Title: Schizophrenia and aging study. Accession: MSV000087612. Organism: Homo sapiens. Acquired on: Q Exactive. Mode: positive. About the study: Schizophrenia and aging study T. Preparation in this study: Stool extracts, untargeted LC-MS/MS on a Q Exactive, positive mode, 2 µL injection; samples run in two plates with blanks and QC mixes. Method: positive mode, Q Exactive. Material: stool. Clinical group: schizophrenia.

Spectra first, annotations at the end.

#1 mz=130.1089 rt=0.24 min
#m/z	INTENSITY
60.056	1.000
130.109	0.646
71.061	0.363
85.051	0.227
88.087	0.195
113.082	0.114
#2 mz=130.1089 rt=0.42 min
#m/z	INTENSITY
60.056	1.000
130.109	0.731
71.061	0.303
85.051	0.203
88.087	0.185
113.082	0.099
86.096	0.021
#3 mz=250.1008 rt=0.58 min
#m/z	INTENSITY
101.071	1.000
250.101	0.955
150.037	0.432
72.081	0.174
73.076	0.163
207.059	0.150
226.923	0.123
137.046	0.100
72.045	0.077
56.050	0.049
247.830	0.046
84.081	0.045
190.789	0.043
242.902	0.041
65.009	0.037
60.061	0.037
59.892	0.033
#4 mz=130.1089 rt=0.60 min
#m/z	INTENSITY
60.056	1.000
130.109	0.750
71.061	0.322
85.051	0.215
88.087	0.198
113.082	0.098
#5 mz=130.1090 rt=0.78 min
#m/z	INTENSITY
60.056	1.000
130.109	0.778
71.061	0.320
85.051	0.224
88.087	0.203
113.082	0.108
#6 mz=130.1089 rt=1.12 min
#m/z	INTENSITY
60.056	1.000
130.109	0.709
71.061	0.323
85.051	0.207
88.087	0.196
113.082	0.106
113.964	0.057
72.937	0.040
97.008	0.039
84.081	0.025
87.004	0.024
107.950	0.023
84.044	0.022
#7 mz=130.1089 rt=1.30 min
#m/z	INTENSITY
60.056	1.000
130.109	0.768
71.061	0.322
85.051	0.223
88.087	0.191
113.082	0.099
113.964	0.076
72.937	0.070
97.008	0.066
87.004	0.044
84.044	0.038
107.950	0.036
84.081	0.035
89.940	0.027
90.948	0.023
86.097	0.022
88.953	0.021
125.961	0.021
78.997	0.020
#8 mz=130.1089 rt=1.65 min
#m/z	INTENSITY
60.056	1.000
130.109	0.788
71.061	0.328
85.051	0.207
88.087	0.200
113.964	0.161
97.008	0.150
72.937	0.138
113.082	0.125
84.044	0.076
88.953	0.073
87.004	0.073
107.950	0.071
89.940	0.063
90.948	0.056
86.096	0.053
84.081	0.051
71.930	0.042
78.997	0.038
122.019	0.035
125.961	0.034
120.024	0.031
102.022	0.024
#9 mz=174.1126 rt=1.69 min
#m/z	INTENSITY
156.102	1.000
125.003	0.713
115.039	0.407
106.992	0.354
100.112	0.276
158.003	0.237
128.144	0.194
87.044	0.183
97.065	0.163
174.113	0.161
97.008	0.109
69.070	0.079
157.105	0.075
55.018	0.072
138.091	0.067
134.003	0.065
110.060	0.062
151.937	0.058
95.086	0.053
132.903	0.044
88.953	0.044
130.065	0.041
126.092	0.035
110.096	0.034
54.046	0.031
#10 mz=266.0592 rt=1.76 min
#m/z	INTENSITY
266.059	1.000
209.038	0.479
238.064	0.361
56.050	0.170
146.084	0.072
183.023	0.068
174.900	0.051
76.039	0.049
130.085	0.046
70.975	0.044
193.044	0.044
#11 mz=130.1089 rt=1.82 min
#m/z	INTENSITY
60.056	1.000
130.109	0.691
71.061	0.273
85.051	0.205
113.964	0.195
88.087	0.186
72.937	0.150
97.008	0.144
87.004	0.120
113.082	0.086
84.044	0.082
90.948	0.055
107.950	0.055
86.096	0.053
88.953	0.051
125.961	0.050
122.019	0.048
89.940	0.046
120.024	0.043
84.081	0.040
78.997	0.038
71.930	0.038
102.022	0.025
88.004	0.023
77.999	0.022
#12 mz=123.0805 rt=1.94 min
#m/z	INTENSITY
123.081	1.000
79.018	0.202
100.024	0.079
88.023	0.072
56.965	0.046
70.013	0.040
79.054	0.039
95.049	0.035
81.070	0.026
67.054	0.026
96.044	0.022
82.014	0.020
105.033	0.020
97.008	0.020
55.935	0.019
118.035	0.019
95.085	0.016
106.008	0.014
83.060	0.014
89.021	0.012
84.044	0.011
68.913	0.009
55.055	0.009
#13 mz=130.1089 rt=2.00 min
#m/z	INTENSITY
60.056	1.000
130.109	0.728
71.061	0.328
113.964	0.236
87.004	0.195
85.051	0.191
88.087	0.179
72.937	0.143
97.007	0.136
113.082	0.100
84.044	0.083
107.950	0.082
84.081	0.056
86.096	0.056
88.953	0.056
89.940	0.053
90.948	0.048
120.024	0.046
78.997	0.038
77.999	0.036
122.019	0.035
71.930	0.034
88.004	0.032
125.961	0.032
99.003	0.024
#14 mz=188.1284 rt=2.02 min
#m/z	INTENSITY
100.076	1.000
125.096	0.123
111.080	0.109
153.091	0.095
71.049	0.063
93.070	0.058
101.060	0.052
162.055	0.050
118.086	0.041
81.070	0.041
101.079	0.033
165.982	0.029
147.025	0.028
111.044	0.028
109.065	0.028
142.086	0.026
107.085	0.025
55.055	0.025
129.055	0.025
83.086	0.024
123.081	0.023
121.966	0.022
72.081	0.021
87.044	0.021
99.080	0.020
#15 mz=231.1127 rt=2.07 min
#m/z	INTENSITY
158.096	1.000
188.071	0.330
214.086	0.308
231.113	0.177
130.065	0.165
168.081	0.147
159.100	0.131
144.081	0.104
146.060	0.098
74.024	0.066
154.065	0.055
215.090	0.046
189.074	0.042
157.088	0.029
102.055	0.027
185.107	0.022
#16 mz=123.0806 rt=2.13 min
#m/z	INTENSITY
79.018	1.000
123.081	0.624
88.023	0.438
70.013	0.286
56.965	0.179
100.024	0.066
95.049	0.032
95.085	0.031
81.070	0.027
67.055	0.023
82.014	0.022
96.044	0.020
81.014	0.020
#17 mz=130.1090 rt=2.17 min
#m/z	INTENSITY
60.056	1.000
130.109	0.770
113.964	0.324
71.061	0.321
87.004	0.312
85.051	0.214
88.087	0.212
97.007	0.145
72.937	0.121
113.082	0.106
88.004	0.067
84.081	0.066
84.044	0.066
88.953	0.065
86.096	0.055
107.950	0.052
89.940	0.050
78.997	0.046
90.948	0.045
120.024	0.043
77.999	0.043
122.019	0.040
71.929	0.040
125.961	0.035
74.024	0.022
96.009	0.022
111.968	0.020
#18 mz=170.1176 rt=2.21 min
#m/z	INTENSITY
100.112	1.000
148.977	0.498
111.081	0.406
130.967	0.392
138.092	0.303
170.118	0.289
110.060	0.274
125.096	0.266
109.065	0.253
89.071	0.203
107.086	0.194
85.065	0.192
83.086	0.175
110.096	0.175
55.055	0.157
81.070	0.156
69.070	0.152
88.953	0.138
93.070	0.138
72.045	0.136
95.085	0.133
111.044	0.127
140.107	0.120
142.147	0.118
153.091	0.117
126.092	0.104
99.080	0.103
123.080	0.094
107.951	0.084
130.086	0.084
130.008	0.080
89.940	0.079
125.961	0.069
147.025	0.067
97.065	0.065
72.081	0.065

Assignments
1 (130.1089): The ion is C4H12N5+. Estimated probability 1.00.
Peak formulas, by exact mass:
71.061 = C3H7N2+ loss of CH5N3
88.087 = C3H10N3+ loss of CH2N2
113.082 = C4H9N4+ loss of NH3
130.109 = C4H12N5+ (precursor)
2 (130.1089): The ion is C4H12N5+. Class: Organonitrogen compounds.
Peak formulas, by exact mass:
71.061 = C3H7N2+ loss of CH5N3
88.087 = C3H10N3+ loss of CH2N2
113.082 = C4H9N4+ loss of NH3
130.109 = C4H12N5+ (precursor)
3 (250.1008): Level 4: C12H15N3OS | [M+H]+.
Peak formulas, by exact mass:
56.050 = C3H6N+
72.045 = C3H6NO+
72.081 = C4H10N+
73.076 = C3H9N2+
84.081 = C5H10N+
101.071 = C4H9N2O+
150.037 = C8H8NS+
207.059 = C10H11N2OS+ loss of C2H5N
250.101 = C12H16N3OS+ (precursor)
4 (130.1089): Likely formula C4H11N5 ([M+H]+, ion C4H12N5+). Class: Organonitrogen compounds. Estimated probability 0.99.
Peak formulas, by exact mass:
71.061 = C3H7N2+ loss of CH5N3
88.087 = C3H10N3+ loss of CH2N2
113.082 = C4H9N4+ loss of NH3
130.109 = C4H12N5+ (precursor)
5 (130.1090): Likely formula C4H11N5 ([M+H]+, ion C4H12N5+). Class: Organonitrogen compounds. Estimated probability 0.99.
Peak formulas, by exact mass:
71.061 = C3H7N2+ loss of CH5N3
88.087 = C3H10N3+ loss of CH2N2
113.082 = C4H9N4+ loss of NH3
130.109 = C4H12N5+ (precursor)
6 (130.1089): Likely formula C4H11N5 ([M+H]+, ion C4H12N5+). Estimated probability 0.98.
Peak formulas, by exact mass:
71.061 = C3H7N2+ loss of CH5N3
88.087 = C3H10N3+ loss of CH2N2
113.082 = C4H9N4+ loss of NH3
130.109 = C4H12N5+ (precursor)
7 (130.1089): Likely formula C4H11N5 ([M+H]+, ion C4H12N5+). Class: Organonitrogen compounds.
Peak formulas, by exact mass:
71.061 = C3H7N2+ loss of CH5N3
88.087 = C3H10N3+ loss of CH2N2
113.082 = C4H9N4+ loss of NH3
130.109 = C4H12N5+ (precursor)
8 (130.1089): Likely formula C4H11N5 ([M+H]+, ion C4H12N5+).
Peak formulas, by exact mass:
71.061 = C3H7N2+ loss of CH5N3
88.087 = C3H10N3+ loss of CH2N2
113.082 = C4H9N4+ loss of NH3
130.109 = C4H12N5+ (precursor)
9 (174.1126): The ion is C8H16NO3+.
Peak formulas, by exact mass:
55.018 = C3H3O+
69.070 = C5H9+
87.044 = C4H7O2+ loss of C4H9NO
95.086 = C7H11+ loss of CH5NO3
97.065 = C6H9O+ loss of C2H7NO2
100.112 = C6H14N+ loss of C2H2O3
110.060 = C6H8NO+ loss of C2H8O2
115.039 = C5H7O3+ loss of C3H9N
138.091 = C8H12NO+ loss of 2 H2O
156.102 = C8H14NO2+ loss of H2O
174.113 = C8H16NO3+ (precursor)
10 (266.0592): Likely formula C11H11N3O3S ([M+H]+, ion C11H12N3O3S+).
Candidates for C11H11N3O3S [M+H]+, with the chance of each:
4-(1,1-dioxo-1,2-benzothiazol-3-yl)piperazin-2-one, O=C1CN(C2=NS(=O)(=O)c3ccccc32)CCN1 (11%)
none of these (89%)
Peak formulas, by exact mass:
56.050 = C3H6N+
76.039 = C2H6NO2+
146.084 = C9H10N2+•
183.023 = C7H7N2O2S+ loss of C4H5NO
193.044 = C9H9N2OS+ loss of C2H3NO2
209.038 = C9H9N2O2S+ loss of C2H3NO
238.064 = C10H12N3O2S+ loss of CO
266.059 = C11H12N3O3S+ (precursor)
11 (130.1089): Likely formula C4H11N5 ([M+H]+, ion C4H12N5+). Class: Organonitrogen compounds.
Peak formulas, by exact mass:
71.061 = C3H7N2+ loss of CH5N3
88.087 = C3H10N3+ loss of CH2N2
113.082 = C4H9N4+ loss of NH3
130.109 = C4H12N5+ (precursor)
12 (123.0805): Likely formula C8H10O ([M+H]+, ion C8H11O+). Estimated probability 0.96.
Peak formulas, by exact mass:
55.055 = C4H7+ loss of C4H4O
67.054 = C5H7+ loss of C3H4O
79.018 = C5H3O+ loss of C3H8
79.054 = C6H7+ loss of C2H4O
81.070 = C6H9+ loss of C2H2O
95.049 = C6H7O+ loss of C2H4
95.085 = C7H11+ loss of CO
123.081 = C8H11O+ (precursor)
13 (130.1089): Likely formula C4H11N5 ([M+H]+, ion C4H12N5+). Estimated probability 0.99.
Peak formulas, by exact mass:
71.061 = C3H7N2+ loss of CH5N3
88.087 = C3H10N3+ loss of CH2N2
113.082 = C4H9N4+ loss of NH3
130.109 = C4H12N5+ (precursor)
14 (188.1284): The ion is C9H18NO3+. Estimated probability 1.00.
Peak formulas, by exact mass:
71.049 = C4H7O+
81.070 = C6H9+
93.070 = C7H9+ loss of C2H9NO3
100.076 = C5H10NO+ loss of C4H8O2
101.060 = C5H9O2+ loss of C4H9NO
111.080 = C7H11O+ loss of C2H7NO2
118.086 = C5H12NO2+ loss of C4H6O
125.096 = C8H13O+ loss of CH5NO2
153.091 = C9H13O2+ loss of H2O + NH3
15 (231.1127): C13H14N2O2, seen as [M+H]+. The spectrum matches Tetrahydroharman-3-carboxylic acid, CC1NC(C(=O)O)Cc2c1[nH]c1ccccc21 (MSI level 2). Compound class: Alkaloids and derivatives > Harmala alkaloids.
Peak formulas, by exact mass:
74.024 = C2H4NO2+
102.055 = C4H8NO2+
130.065 = C9H8N+ indolylmethyl (quinolinium)
144.081 = C10H10N+ loss of C3H5NO2
146.060 = C9H8NO+ loss of C4H7NO
154.065 = C11H8N+ loss of C2H7NO2
158.096 = C11H12N+ loss of C2H3NO2
168.081 = C12H10N+ loss of CH5NO2
185.107 = C12H13N2+ loss of CH2O2
188.071 = C11H10NO2+ loss of C2H5N
214.086 = C13H12NO2+ loss of NH3
231.113 = C13H15N2O2+ (precursor)
16 (123.0806): Likely formula C8H10O ([M+H]+, ion C8H11O+). Estimated probability 0.99.
Peak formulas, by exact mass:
79.018 = C5H3O+ loss of C3H8
123.081 = C8H11O+ (precursor)
17 (130.1090): Likely formula C4H11N5 ([M+H]+, ion C4H12N5+).
Peak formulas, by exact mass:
71.061 = C3H7N2+ loss of CH5N3
88.087 = C3H10N3+ loss of CH2N2
113.082 = C4H9N4+ loss of NH3
130.109 = C4H12N5+ (precursor)
18 (170.1176): The ion is C9H16NO2+.
Peak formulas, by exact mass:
55.055 = C4H7+
69.070 = C5H9+
72.045 = C3H6NO+ loss of C6H10O
72.081 = C4H10N+ loss of C5H6O2
81.070 = C6H9+ loss of C3H7NO2
83.086 = C6H11+ loss of C3H5NO2
85.065 = C5H9O+ loss of C4H7NO
93.070 = C7H9+ loss of C2H7NO2
95.085 = C7H11+ loss of C2H5NO2
97.065 = C6H9O+ loss of C3H7NO
99.080 = C6H11O+ loss of C3H5NO
100.112 = C6H14N+ loss of C3H2O2
107.086 = C8H11+ loss of CH5NO2
109.065 = C7H9O+ loss of C2H7NO
110.060 = C6H8NO+ loss of C3H8O
110.096 = C7H12N+ loss of C2H4O2
111.044 = C6H7O2+ loss of C3H9N
111.081 = C7H11O+ loss of C2H5NO
123.080 = C8H11O+ loss of CH5NO
125.096 = C8H13O+ loss of CH3NO
126.092 = C7H12NO+ loss of C2H4O
130.086 = C6H12NO2+ loss of C3H4
138.092 = C8H12NO+ loss of CH4O
140.107 = C8H14NO+ loss of CH2O
153.091 = C9H13O2+ loss of NH3
170.118 = C9H16NO2+ (precursor)
